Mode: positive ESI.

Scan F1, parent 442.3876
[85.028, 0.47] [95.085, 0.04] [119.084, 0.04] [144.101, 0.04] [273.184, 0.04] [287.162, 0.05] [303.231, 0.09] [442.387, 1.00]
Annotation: Ion formula C26H52NO4+; adduct and structure open. Confidence 0.98. RT = 831 s.
Peaks:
m/z 85.028 C4H5O2+
m/z 95.085 C7H11+
m/z 119.084 C9H11+
m/z 144.101 C7H14NO2+
m/z 442.387 precursor

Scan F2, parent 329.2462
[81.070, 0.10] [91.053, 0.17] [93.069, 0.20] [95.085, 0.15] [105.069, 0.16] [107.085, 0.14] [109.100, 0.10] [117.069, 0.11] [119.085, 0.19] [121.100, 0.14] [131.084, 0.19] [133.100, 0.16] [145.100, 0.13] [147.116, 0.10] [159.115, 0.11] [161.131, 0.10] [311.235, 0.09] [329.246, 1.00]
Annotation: Ion formula C22H33O2+; adduct and structure open. Class: Fatty Acyls. Confidence 1.00. RT = 850 s.
Peaks:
m/z 81.070 C6H9+
m/z 91.053 C7H7+
m/z 93.069 C7H9+
m/z 95.085 C7H11+
m/z 105.069 C8H9+
m/z 107.085 C8H11+
m/z 109.100 C8H13+
m/z 117.069 C9H9+
m/z 119.085 C9H11+
m/z 121.100 C9H13+
m/z 131.084 C10H11+
m/z 133.100 C10H13+
m/z 145.100 C11H13+
m/z 147.116 C11H15+
m/z 159.115 C12H15+
m/z 161.131 C12H17+
m/z 311.235 C22H31O+ (H2O lost)
m/z 329.246 precursor

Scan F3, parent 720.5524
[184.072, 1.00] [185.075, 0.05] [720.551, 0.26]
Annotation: Level 3: PC 31:0 | C39H78NO8P | [M+H]+. RT = 852 s.
Peaks:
m/z 184.072 C5H15NO4P+
m/z 720.551 precursor

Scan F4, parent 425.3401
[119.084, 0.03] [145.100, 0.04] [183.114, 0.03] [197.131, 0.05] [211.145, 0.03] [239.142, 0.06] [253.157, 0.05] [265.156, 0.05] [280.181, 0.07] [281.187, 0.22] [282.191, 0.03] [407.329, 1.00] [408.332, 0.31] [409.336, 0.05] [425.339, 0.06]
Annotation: Best ion formula, uncertain: C29H45O2+. Confidence 0.75. RT = 862 s.
Peaks:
m/z 145.100 C11H13+
m/z 197.131 C15H17+
m/z 239.142 C17H19O+
m/z 253.157 C18H21O+
m/z 281.187 C20H25O+
m/z 407.329 C29H43O+ (H2O lost)
m/z 425.339 precursor

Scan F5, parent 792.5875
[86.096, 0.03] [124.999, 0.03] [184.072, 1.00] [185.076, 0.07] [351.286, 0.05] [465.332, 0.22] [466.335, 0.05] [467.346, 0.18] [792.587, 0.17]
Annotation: [M+H]+ of PC O-38:6, C46H82NO7P (rule-based lipid annotation). RT = 869 s.
Peaks:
m/z 184.072 C5H15NO4P+
m/z 351.286 C22H39O3+
m/z 465.332 C24H50O6P+
m/z 792.587 precursor

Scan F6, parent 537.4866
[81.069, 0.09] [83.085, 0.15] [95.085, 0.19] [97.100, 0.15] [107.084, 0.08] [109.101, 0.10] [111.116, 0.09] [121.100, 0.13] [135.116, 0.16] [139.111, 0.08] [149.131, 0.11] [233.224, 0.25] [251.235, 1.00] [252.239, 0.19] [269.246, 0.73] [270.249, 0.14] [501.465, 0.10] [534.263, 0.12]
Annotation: Ion formula C34H65O4+; adduct and structure open. Confidence 1.00. RT = 876 s.
Peaks:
m/z 81.069 C6H9+
m/z 83.085 C6H11+
m/z 95.085 C7H11+
m/z 97.100 C7H13+
m/z 107.084 C8H11+
m/z 109.101 C8H13+
m/z 111.116 C8H15+
m/z 121.100 C9H13+
m/z 135.116 C10H15+
m/z 139.111 C9H15O+
m/z 149.131 C11H17+
m/z 233.224 C17H29+
m/z 251.235 C17H31O+
m/z 269.246 C17H33O2+
m/z 501.465 C34H61O2+ (2 H2O lost)

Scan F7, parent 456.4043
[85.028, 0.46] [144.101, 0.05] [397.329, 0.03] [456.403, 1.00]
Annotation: Ion formula C27H54NO4+; adduct and structure open. Confidence 1.00. RT = 879 s.
Peaks:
m/z 85.028 C4H5O2+
m/z 144.101 C7H14NO2+
m/z 397.329 C24H45O4+ (C3H9N lost)
m/z 456.403 precursor

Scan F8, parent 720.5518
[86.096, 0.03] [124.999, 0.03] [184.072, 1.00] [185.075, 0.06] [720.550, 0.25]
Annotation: phosphatidylcholine; PC 31:0; C39H78NO8P; [M+H]+. RT = 886 s.
Peaks:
m/z 184.072 C5H15NO4P+
m/z 720.550 precursor

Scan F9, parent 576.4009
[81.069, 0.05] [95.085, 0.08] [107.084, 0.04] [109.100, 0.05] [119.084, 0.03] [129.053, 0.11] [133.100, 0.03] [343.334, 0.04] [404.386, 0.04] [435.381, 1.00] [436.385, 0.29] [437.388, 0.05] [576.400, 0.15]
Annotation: Ion formula C30H59NO7P+; adduct and structure open. Class: Glycerophospholipids. Confidence 0.97. RT = 908 s.
Peaks:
m/z 81.069 C6H9+
m/z 95.085 C7H11+
m/z 109.100 C8H13+
m/z 129.053 C6H9O3+
m/z 435.381 C28H51O3+
m/z 576.400 precursor

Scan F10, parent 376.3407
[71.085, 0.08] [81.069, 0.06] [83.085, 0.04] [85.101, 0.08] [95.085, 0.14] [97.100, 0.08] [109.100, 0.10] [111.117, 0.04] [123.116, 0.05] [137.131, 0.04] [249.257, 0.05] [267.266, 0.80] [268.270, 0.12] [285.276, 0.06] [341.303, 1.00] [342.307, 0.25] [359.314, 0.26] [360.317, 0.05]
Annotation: C21H42O4, [M+NH4]+: MG 18:0 or an isomer (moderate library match). RT = 938 s.
Peaks:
m/z 71.085 C5H11+
m/z 81.069 C6H9+
m/z 83.085 C6H11+
m/z 85.101 C6H13+
m/z 95.085 C7H11+
m/z 97.100 C7H13+
m/z 109.100 C8H13+
m/z 111.117 C8H15+
m/z 123.116 C9H15+
m/z 137.131 C10H17+
m/z 249.257 C18H33+
m/z 267.266 C18H35O+
m/z 285.276 C18H37O2+ (C3H9NO2 lost)
m/z 341.303 C21H41O3+ (H2O + NH3 lost)
m/z 359.314 C21H43O4+ (NH3 lost)

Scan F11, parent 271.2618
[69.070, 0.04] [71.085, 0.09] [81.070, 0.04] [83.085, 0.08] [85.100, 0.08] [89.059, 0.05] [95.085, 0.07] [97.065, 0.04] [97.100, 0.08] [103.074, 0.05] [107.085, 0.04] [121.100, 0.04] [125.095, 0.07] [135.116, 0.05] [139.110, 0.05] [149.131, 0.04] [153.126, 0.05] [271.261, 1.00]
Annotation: Ion C17H35O2+, likely [M+H]+ of C17H34O2; structure open. Confidence 0.95. RT = 940 s.
Peaks:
m/z 69.070 C5H9+
m/z 71.085 C5H11+
m/z 81.070 C6H9+
m/z 83.085 C6H11+
m/z 85.100 C6H13+
m/z 95.085 C7H11+
m/z 97.065 C6H9O+
m/z 97.100 C7H13+
m/z 103.074 C5H11O2+
m/z 107.085 C8H11+
m/z 121.100 C9H13+
m/z 125.095 C8H13O+
m/z 135.116 C10H15+
m/z 139.110 C9H15O+
m/z 149.131 C11H17+
m/z 271.261 precursor
Possible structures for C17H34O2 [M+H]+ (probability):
Methyl hexadecanoate, CCCCCCCCCCCCCCCC(=O)OC 0.18
something else 0.82

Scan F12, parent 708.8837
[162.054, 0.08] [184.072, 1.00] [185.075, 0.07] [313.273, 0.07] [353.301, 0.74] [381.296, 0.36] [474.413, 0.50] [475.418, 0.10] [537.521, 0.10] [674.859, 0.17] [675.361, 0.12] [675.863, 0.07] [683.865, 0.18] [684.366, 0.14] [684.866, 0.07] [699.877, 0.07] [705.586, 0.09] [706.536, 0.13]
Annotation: No confident match or formula. RT = 941 s

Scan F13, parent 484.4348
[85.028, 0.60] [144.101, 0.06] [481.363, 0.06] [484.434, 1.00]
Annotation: Ion formula C29H58NO4+; adduct and structure open. Confidence 0.95. RT = 943 s.
Peaks:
m/z 85.028 C4H5O2+
m/z 144.101 C7H14NO2+
m/z 484.434 precursor

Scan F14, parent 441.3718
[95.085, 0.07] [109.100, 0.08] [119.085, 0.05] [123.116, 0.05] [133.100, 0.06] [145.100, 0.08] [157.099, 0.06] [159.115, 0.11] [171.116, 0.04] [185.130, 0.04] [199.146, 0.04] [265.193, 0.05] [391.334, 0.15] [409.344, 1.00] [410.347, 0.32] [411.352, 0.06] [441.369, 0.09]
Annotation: Ion formula C30H49O2+; adduct and structure open. Confidence 0.99. RT = 944 s.
Peaks:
m/z 95.085 C7H11+
m/z 109.100 C8H13+
m/z 119.085 C9H11+
m/z 123.116 C9H15+
m/z 133.100 C10H13+
m/z 145.100 C11H13+
m/z 157.099 C12H13+
m/z 159.115 C12H15+
m/z 171.116 C13H15+
m/z 185.130 C14H17+
m/z 199.146 C15H19+
m/z 391.334 C29H43+ (CH6O2 lost)
m/z 409.344 C29H45O+ (CH4O lost)
m/z 441.369 precursor

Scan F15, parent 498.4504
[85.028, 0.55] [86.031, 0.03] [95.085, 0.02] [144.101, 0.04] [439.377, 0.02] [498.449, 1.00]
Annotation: Level 3: CAR 23:0 | C30H59NO4 | [M+H]+. RT = 974 s.
Peaks:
m/z 85.028 C4H5O2+
m/z 95.085 C7H11+
m/z 144.101 C7H14NO2+
m/z 498.449 precursor

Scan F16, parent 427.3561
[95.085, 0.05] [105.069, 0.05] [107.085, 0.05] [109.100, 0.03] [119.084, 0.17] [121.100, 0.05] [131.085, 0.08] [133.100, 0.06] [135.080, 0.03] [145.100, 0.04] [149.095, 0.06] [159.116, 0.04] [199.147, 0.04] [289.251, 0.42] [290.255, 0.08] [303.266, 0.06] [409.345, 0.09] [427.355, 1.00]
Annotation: Ion formula C29H47O2+; adduct and structure open. Confidence 0.98. RT = 976 s.
Peaks:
m/z 95.085 C7H11+
m/z 105.069 C8H9+
m/z 107.085 C8H11+
m/z 109.100 C8H13+
m/z 119.084 C9H11+
m/z 121.100 C9H13+
m/z 131.085 C10H11+
m/z 133.100 C10H13+
m/z 135.080 C9H11O+
m/z 145.100 C11H13+
m/z 149.095 C10H13O+
m/z 159.116 C12H15+
m/z 199.147 C15H19+
m/z 289.251 C20H33O+
m/z 303.266 C21H35O+
m/z 409.345 C29H45O+ (H2O lost)
m/z 427.355 precursor

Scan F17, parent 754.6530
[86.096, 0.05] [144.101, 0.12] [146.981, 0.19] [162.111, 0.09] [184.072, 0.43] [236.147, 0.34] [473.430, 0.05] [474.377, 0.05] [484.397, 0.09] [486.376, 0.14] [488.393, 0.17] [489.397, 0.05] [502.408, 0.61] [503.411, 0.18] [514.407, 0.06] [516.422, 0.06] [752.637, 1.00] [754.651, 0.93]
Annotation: DGTS or DGTA betaine lipid; DGTS 35:0; C45H87NO7; [M+H]+. RT = 982 s.
Peaks:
m/z 144.101 C7H14NO2+
m/z 162.111 C7H16NO3+
m/z 236.147 C10H22NO5+
m/z 474.377 C26H52NO6+
m/z 484.397 C28H54NO5+
m/z 486.376 C27H52NO6+
m/z 488.393 C27H54NO6+
m/z 502.408 C28H56NO6+
m/z 514.407 C29H56NO6+
m/z 516.422 C29H58NO6+
m/z 754.651 precursor

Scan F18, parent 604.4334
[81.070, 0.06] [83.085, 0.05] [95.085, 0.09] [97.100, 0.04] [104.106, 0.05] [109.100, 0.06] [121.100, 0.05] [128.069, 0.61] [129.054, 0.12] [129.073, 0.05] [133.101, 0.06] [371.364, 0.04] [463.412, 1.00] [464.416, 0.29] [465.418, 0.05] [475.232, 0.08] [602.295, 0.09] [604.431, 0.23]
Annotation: Best ion formula, uncertain: C32H63NO7P+. RT = 1002 s.
Peaks:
m/z 81.070 C6H9+
m/z 83.085 C6H11+
m/z 95.085 C7H11+
m/z 97.100 C7H13+
m/z 104.106 C5H14NO+
m/z 109.100 C8H13+
m/z 121.100 C9H13+
m/z 128.069 C6H10NO2+
m/z 129.054 C6H9O3+
m/z 133.101 C10H13+
m/z 371.364 C27H47+
m/z 463.412 C30H55O3+
m/z 604.431 precursor

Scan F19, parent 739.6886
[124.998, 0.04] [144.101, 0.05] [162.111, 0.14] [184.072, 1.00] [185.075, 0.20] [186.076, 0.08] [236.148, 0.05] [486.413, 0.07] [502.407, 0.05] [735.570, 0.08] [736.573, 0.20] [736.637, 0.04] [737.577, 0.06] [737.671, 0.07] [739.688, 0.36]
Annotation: Unknown. RT = 1006 s

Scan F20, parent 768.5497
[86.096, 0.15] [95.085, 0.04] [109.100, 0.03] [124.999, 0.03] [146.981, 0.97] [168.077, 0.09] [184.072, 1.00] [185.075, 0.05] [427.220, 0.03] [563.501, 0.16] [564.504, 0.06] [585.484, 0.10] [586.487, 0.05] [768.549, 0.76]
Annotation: Best ion formula, uncertain: C43H79NO8P+. RT = 1016 s.
Peaks:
m/z 86.096 C5H12N+
m/z 168.077 C5H15NO3P+
m/z 184.072 C5H15NO4P+
m/z 563.501 C36H67O4+
m/z 585.484 C38H65O4+
m/z 768.549 precursor

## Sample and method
Organism or sample type: Corallistidae (sponge)
This injection: method: C18 reversed phase, positive ESI, Bruker ImpactII Qq-TOF; extract: dichloromethane-methanol (1:1); material: frozen sponge tissue; setting: Solomon Islands
Project: Mass spec data for marine sponges of disparate phylogeny
MassIVE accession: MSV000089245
